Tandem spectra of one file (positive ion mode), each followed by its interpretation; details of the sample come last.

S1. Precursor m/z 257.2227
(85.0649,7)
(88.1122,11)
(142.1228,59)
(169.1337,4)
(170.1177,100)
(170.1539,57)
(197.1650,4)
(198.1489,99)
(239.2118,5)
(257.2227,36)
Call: Composition C14H29N2O2+; not identified further. Confidence 0.99. RT = 392 s.
Peaks:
257.2227 = C14H29N2O2+ precursor
239.2118 = C14H27N2O+ (loss of H2O)
198.1489 = C11H20NO2+ (loss of C3H9N)
170.1539 = C10H20NO+ (loss of C4H9NO)
170.1177 = C9H16NO2+ (loss of C5H13N)
169.1337 = C9H17N2O+ (loss of C5H12O)
142.1228 = C8H16NO+
88.1122 = C5H14N+
85.0649 = C5H9O+

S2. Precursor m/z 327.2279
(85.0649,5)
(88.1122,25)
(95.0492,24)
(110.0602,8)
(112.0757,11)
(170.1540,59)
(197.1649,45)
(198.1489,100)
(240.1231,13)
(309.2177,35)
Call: Composition C17H31N2O4+; not identified further. Confidence 0.99. RT = 386 s.
Peaks:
309.2177 = C17H29N2O3+ (loss of H2O)
240.1231 = C12H18NO4+ (loss of C5H13N)
198.1489 = C11H20NO2+
197.1649 = C11H21N2O+
170.1540 = C10H20NO+
112.0757 = C6H10NO+
110.0602 = C6H8NO+
95.0492 = C6H7O+
88.1122 = C5H14N+
85.0649 = C5H9O+

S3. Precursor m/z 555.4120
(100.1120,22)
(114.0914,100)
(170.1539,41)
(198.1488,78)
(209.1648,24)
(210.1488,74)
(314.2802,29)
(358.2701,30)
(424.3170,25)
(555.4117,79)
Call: C29H55N4O6+; most likely C29H54N4O6 as [M+H]+. No structure assigned. Likely class: Fatty Acyls. Confidence 0.99. RT = 397 s.
Peaks:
555.4117 = C29H55N4O6+ precursor
424.3170 = C23H42N3O4+
358.2701 = C18H36N3O4+
314.2802 = C17H36N3O2+
210.1488 = C12H20NO2+
209.1648 = C12H21N2O+
198.1488 = C11H20NO2+
170.1539 = C10H20NO+
114.0914 = C6H12NO+
100.1120 = C6H14N+

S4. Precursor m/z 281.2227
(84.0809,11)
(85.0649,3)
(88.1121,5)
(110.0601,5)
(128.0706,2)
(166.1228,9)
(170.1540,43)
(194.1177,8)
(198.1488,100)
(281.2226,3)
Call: Composition C16H29N2O2+; not identified further. Confidence 0.99. RT = 392 s.
Peaks:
281.2226 = C16H29N2O2+ precursor
198.1488 = C11H20NO2+ (loss of C5H9N)
194.1177 = C11H16NO2+ (loss of C5H13N)
170.1540 = C10H20NO+
166.1228 = C10H16NO+
110.0601 = C6H8NO+
88.1121 = C5H14N+
84.0809 = C5H10N+

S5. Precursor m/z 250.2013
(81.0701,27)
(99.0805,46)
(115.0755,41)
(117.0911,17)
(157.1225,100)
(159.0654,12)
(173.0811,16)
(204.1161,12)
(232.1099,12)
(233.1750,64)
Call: C12H28NO4+; most likely C12H24O4 as [M+NH4]+. No structure assigned. Confidence 0.96. RT = 387 s.
Peaks:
233.1750 = C12H25O4+ (loss of NH3)
157.1225 = C9H17O2+ (loss of C3H11NO2)
117.0911 = C6H13O2+
115.0755 = C6H11O2+
99.0805 = C6H11O+
81.0701 = C6H9+

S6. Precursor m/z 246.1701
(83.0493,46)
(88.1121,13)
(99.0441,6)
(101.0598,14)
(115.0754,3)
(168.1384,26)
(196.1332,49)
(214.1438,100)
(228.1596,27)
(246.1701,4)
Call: Composition C12H24NO4+; not identified further. Confidence 1.00. RT = 387 s.
Peaks:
246.1701 = C12H24NO4+ precursor
228.1596 = C12H22NO3+ (loss of H2O)
214.1438 = C11H20NO3+ (loss of CH4O)
196.1332 = C11H18NO2+ (loss of CH6O2)
168.1384 = C10H18NO+ (loss of C2H6O3)
101.0598 = C5H9O2+
99.0441 = C5H7O2+
88.1121 = C5H14N+
83.0493 = C5H7O+

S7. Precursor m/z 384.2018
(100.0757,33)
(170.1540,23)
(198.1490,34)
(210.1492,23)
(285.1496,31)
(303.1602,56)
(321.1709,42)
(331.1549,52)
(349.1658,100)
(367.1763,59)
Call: Composition C19H30NO7+; not identified further. Confidence 1.00. RT = 396 s.
Peaks:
367.1763 = C19H27O7+ (loss of NH3)
349.1658 = C19H25O6+ (loss of H2O + NH3)
331.1549 = C19H23O5+ (loss of 2 H2O + NH3)
303.1602 = C18H23O4+ (loss of CH7NO3)
285.1496 = C18H21O3+ (loss of CH9NO4)
210.1492 = C12H20NO2+
198.1490 = C11H20NO2+
170.1540 = C10H20NO+

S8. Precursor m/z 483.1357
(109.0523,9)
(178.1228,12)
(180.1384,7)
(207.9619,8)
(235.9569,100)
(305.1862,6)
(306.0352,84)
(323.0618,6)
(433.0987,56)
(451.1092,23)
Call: No annotation. RT = 393 s

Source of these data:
Source given for the study: environmental samples
Acquired on: Q Exactive
Preparation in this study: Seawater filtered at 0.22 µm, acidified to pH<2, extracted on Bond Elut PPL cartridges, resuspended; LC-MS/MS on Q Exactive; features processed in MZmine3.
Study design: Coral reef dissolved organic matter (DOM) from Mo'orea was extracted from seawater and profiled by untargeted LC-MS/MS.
Material: seawater DOM (PPL extract)
Method: Q Exactive LC-MS/MS, PPL extract
Setting: coral reef, Mo'orea
Data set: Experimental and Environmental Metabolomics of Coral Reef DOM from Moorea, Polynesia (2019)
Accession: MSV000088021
